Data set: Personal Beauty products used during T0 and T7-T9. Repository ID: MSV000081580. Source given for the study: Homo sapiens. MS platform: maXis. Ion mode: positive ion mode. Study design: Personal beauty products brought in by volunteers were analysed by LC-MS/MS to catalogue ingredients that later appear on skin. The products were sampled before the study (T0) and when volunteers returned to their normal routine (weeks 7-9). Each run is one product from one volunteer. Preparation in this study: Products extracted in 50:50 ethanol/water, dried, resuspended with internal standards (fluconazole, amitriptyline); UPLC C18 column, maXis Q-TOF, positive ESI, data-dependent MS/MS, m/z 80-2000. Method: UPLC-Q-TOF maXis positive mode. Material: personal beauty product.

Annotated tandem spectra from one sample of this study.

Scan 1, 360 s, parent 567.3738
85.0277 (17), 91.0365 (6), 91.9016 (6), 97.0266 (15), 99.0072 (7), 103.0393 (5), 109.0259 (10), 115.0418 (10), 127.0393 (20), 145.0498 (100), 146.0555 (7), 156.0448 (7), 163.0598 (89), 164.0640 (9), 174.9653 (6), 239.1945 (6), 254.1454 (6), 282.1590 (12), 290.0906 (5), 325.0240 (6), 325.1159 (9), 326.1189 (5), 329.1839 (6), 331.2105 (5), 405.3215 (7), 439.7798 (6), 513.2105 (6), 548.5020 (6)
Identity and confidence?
Likely formula C28H54O11 ([M+H]+, ion C28H55O11+). (p = 0.94).
Peak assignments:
  405.3215: C22H45O6+ (C6H10O5 lost)
  331.2105: C17H31O6+
  163.0598: C6H11O5+
  145.0498: C6H9O4+
  127.0393: C6H7O3+
  103.0393: C4H7O3+
  99.0072: C4H3O3+
  85.0277: C4H5O2+
Candidates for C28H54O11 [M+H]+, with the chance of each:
  11% CCCCCCCCCCCCCCCCOC1OC(CO)C(OC2OC(CO)C(O)C(O)C2O)C(O)C1O
  9% CCCCCCCCCCCCCCCCOC1OC(CO)C(O)C(O)C1OC1OC(CO)C(O)C(O)C1O
  80% something else

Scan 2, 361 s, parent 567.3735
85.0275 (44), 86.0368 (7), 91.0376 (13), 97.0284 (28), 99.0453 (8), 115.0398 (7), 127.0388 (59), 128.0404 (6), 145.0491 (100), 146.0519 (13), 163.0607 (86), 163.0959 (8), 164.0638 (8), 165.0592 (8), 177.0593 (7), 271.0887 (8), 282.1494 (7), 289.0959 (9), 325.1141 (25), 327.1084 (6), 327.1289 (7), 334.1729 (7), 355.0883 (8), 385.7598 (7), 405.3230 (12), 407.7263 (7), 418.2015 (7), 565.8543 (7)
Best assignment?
Likely formula C28H54O11 ([M+H]+, ion C28H55O11+). (p = 0.95).
Peak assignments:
  405.3230: C22H45O6+ (C6H10O5 lost)
  327.1289: C12H23O10+
  325.1141: C12H21O10+
  163.0959: C7H15O4+
  163.0607: C6H11O5+
  145.0491: C6H9O4+
  127.0388: C6H7O3+
  115.0398: C5H7O3+
  99.0453: C5H7O2+
  97.0284: C5H5O2+
  91.0376: C3H7O3+
  85.0275: C4H5O2+
Candidates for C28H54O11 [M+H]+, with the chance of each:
  11% CCCCCCCCCCCCCCCCOC1OC(CO)C(OC2OC(CO)C(O)C(O)C2O)C(O)C1O
  9% CCCCCCCCCCCCCCCCOC1OC(CO)C(O)C(O)C1OC1OC(CO)C(O)C(O)C1O
  80% something else

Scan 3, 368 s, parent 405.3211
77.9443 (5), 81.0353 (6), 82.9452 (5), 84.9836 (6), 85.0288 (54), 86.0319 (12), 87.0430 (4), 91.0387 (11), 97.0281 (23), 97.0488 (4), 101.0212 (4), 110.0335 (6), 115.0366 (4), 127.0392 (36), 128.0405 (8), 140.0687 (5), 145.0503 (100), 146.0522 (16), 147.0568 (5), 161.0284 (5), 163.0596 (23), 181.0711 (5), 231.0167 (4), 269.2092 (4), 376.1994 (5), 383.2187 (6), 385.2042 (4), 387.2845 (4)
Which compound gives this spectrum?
Likely formula C22H44O6 ([M+H]+, ion C22H45O6+). (p = 0.94).
Peak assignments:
  181.0711: C6H13O6+
  163.0596: C6H11O5+
  145.0503: C6H9O4+
  127.0392: C6H7O3+
  97.0281: C5H5O2+
  91.0387: C3H7O3+
  87.0430: C4H7O2+
  85.0288: C4H5O2+
Candidates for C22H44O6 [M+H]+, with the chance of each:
  32% 2-hexadecoxy-6-(hydroxymethyl)oxane-3,4,5-triol, CCCCCCCCCCCCCCCCOC1OC(CO)C(O)C(O)C1O
  68% something else

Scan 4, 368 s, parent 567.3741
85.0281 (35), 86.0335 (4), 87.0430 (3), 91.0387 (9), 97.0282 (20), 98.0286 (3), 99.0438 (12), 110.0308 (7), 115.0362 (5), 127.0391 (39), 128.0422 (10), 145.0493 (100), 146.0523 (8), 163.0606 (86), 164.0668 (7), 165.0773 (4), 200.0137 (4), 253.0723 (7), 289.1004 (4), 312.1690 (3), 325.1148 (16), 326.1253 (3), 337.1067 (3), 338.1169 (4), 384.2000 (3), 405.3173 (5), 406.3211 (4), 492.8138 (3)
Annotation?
Likely formula C28H54O11 ([M+H]+, ion C28H55O11+). (p = 0.96).
Peak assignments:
  405.3173: C22H45O6+ (C6H10O5 lost)
  325.1148: C12H21O10+
  253.0723: C12H13O6+
  163.0606: C6H11O5+
  145.0493: C6H9O4+
  127.0391: C6H7O3+
  99.0438: C5H7O2+
  97.0282: C5H5O2+
  91.0387: C3H7O3+
  85.0281: C4H5O2+
Candidates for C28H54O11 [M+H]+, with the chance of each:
  11% CCCCCCCCCCCCCCCCOC1OC(CO)C(OC2OC(CO)C(O)C(O)C2O)C(O)C1O
  9% CCCCCCCCCCCCCCCCOC1OC(CO)C(O)C(O)C1OC1OC(CO)C(O)C(O)C1O
  80% something else

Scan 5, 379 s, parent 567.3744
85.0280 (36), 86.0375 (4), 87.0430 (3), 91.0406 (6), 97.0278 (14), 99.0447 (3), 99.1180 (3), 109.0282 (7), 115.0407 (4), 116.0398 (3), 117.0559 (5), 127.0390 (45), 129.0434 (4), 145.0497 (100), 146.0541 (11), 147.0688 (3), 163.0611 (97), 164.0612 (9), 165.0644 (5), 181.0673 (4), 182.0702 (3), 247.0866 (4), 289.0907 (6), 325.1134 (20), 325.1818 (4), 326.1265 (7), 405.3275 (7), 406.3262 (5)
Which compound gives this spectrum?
Likely formula C28H54O11 ([M+H]+, ion C28H55O11+). (p = 0.96).
Peak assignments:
  325.1134: C12H21O10+
  289.0907: C12H17O8+
  163.0611: C6H11O5+
  145.0497: C6H9O4+
  127.0390: C6H7O3+
  117.0559: C5H9O3+
  109.0282: C6H5O2+
  97.0278: C5H5O2+
  85.0280: C4H5O2+
Candidates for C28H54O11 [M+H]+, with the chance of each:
  11% CCCCCCCCCCCCCCCCOC1OC(CO)C(OC2OC(CO)C(O)C(O)C2O)C(O)C1O
  9% CCCCCCCCCCCCCCCCOC1OC(CO)C(O)C(O)C1OC1OC(CO)C(O)C(O)C1O
  80% something else

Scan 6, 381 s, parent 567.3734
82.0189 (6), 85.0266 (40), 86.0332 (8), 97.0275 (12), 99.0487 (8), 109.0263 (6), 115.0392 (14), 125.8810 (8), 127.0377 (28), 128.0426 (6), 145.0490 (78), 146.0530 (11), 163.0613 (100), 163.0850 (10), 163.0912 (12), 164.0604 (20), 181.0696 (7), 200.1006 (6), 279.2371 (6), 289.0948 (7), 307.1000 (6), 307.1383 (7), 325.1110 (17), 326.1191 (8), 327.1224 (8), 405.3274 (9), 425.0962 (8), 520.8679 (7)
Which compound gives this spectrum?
Likely formula C28H54O11 ([M+H]+, ion C28H55O11+). (p = 0.94).
Peak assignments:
  325.1110: C12H21O10+
  307.1383: C13H23O8+
  307.1000: C12H19O9+
  181.0696: C6H13O6+
  163.0613: C6H11O5+
  145.0490: C6H9O4+
  127.0377: C6H7O3+
  115.0392: C5H7O3+
  97.0275: C5H5O2+
Candidates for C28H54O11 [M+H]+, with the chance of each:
  11% CCCCCCCCCCCCCCCCOC1OC(CO)C(OC2OC(CO)C(O)C(O)C2O)C(O)C1O
  9% CCCCCCCCCCCCCCCCOC1OC(CO)C(O)C(O)C1OC1OC(CO)C(O)C(O)C1O
  80% something else

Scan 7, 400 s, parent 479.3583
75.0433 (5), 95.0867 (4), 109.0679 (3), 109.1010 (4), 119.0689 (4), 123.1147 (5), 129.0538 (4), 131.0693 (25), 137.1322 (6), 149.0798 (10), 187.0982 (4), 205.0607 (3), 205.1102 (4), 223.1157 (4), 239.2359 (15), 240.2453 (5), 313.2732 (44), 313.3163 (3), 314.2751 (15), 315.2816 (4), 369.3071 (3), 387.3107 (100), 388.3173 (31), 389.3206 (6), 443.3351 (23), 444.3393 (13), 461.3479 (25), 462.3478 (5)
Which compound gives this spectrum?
Likely formula C25H50O8 ([M+H]+, ion C25H51O8+). (p = 0.96).
Peak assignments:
  461.3479: C25H49O7+ (H2O lost)
  443.3351: C25H47O6+ (2 H2O lost)
  387.3107: C22H43O5+ (C3H8O3 lost)
  313.2732: C19H37O3+ (C6H14O5 lost)
  239.2359: C16H31O+
  149.0798: C6H13O4+
  137.1322: C10H17+
  131.0693: C6H11O3+
  119.0689: C5H11O3+
  95.0867: C7H11+
  75.0433: C3H7O2+
Candidates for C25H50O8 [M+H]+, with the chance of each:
  6% 1,3-bis(2,3-dihydroxypropoxy)propan-2-yl hexadecanoate, CCCCCCCCCCCCCCCC(=O)OC(COCC(O)CO)COCC(O)CO
  5% CCCCCCCCCCCCCCCC(=O)OCC(O)COCC(O)COCC(O)CO (in silico)
  89% something else

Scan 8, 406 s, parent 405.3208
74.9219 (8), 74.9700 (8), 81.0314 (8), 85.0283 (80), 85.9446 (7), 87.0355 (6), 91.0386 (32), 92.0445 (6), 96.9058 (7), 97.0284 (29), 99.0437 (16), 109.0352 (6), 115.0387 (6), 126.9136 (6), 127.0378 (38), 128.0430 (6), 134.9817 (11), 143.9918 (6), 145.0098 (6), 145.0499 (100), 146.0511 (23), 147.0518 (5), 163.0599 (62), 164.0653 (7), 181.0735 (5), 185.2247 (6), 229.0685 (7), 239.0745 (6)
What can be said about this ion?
Likely formula C22H44O6 ([M+H]+, ion C22H45O6+). (p = 0.94).
Peak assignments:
  185.2247: C13H29+
  163.0599: C6H11O5+
  145.0499: C6H9O4+
  127.0378: C6H7O3+
  115.0387: C5H7O3+
  99.0437: C5H7O2+
  97.0284: C5H5O2+
  91.0386: C3H7O3+
  85.0283: C4H5O2+
Candidates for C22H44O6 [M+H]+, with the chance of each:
  48% 2-hexadecoxy-6-(hydroxymethyl)oxane-3,4,5-triol, CCCCCCCCCCCCCCCCOC1OC(CO)C(O)C(O)C1O
  52% something else

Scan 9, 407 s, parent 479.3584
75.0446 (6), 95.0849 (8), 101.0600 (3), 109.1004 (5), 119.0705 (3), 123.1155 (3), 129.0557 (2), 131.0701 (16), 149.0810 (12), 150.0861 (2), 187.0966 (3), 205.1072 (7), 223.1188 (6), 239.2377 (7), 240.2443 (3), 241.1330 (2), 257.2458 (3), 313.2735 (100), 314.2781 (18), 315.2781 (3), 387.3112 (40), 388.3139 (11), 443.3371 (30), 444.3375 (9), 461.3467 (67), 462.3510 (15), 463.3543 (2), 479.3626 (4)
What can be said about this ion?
Likely formula C25H50O8 ([M+H]+, ion C25H51O8+). (p = 0.97).
Peak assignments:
  479.3626: C25H51O8+ precursor
  461.3467: C25H49O7+ (H2O lost)
  443.3371: C25H47O6+ (2 H2O lost)
  387.3112: C22H43O5+ (C3H8O3 lost)
  313.2735: C19H37O3+ (C6H14O5 lost)
  239.2377: C16H31O+
  223.1188: C9H19O6+
  205.1072: C9H17O5+
  149.0810: C6H13O4+
  131.0701: C6H11O3+
  109.1004: C8H13+
  95.0849: C7H11+
  75.0446: C3H7O2+
Candidates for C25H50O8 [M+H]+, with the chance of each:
  6% 1,3-bis(2,3-dihydroxypropoxy)propan-2-yl hexadecanoate, CCCCCCCCCCCCCCCC(=O)OC(COCC(O)CO)COCC(O)CO
  5% CCCCCCCCCCCCCCCC(=O)OCC(O)COCC(O)COCC(O)CO (in silico)
  89% something else

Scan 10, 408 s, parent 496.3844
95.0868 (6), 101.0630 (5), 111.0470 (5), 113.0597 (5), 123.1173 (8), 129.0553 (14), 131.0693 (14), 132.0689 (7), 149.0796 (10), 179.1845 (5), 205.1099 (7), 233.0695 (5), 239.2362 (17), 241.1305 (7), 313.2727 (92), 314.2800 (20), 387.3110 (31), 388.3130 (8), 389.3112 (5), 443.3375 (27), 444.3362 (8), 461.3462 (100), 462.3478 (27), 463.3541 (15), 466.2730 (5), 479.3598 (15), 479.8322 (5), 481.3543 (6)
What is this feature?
Composition C25H54NO8+; not identified further. This ion alone may not settle the call. (p = 0.92).
Peak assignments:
  479.3598: C25H51O8+ (NH3 lost)
  461.3462: C25H49O7+ (H2O + NH3 lost)
  443.3375: C25H47O6+ (2 H2O + NH3 lost)
  387.3110: C22H43O5+ (C3H11NO3 lost)
  239.2362: C16H31O+
  149.0796: C6H13O4+
  131.0693: C6H11O3+
  129.0553: C6H9O3+
  123.1173: C9H15+
  113.0597: C6H9O2+
  95.0868: C7H11+

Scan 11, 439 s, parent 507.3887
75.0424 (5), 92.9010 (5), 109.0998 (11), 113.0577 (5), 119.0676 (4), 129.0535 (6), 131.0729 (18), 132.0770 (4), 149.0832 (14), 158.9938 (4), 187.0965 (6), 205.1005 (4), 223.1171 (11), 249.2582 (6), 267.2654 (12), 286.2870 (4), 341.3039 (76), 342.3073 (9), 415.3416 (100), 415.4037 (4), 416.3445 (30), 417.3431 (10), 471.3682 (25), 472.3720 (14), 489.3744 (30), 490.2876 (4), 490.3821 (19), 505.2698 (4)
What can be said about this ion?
Likely formula C27H54O8 ([M+H]+, ion C27H55O8+). (p = 0.96).
Peak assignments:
  489.3744: C27H53O7+ (H2O lost)
  471.3682: C27H51O6+ (2 H2O lost)
  415.3416: C24H47O5+ (C3H8O3 lost)
  341.3039: C21H41O3+ (C6H14O5 lost)
  249.2582: C18H33+
  223.1171: C9H19O6+
  187.0965: C9H15O4+
  129.0535: C6H9O3+
  109.0998: C8H13+
Candidates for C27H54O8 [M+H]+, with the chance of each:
  34% CCCCCCCCCCCCCCCCCC(=O)OCC(O)COCC(O)COCC(O)CO
  5% CC(C)CCCCCCCCCCCCCCC(=O)OCC(O)COCC(O)COCC(O)CO
  61% something else

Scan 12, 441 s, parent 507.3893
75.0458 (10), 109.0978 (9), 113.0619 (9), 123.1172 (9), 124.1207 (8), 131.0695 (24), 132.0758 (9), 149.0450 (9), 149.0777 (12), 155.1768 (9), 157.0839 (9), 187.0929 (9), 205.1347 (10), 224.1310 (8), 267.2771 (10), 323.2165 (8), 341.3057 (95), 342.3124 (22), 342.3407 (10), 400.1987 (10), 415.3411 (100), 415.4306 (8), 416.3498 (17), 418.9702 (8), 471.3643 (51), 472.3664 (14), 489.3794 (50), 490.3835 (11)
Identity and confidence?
Likely formula C27H54O8 ([M+H]+, ion C27H55O8+). (p = 0.94).
Peak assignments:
  489.3794: C27H53O7+ (H2O lost)
  471.3643: C27H51O6+ (2 H2O lost)
  415.3411: C24H47O5+ (C3H8O3 lost)
  341.3057: C21H41O3+ (C6H14O5 lost)
  149.0450: C5H9O5+
  131.0695: C6H11O3+
  123.1172: C9H15+
Candidates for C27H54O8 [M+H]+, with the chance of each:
  34% CCCCCCCCCCCCCCCCCC(=O)OCC(O)COCC(O)COCC(O)CO
  5% CC(C)CCCCCCCCCCCCCCC(=O)OCC(O)COCC(O)COCC(O)CO
  61% something else
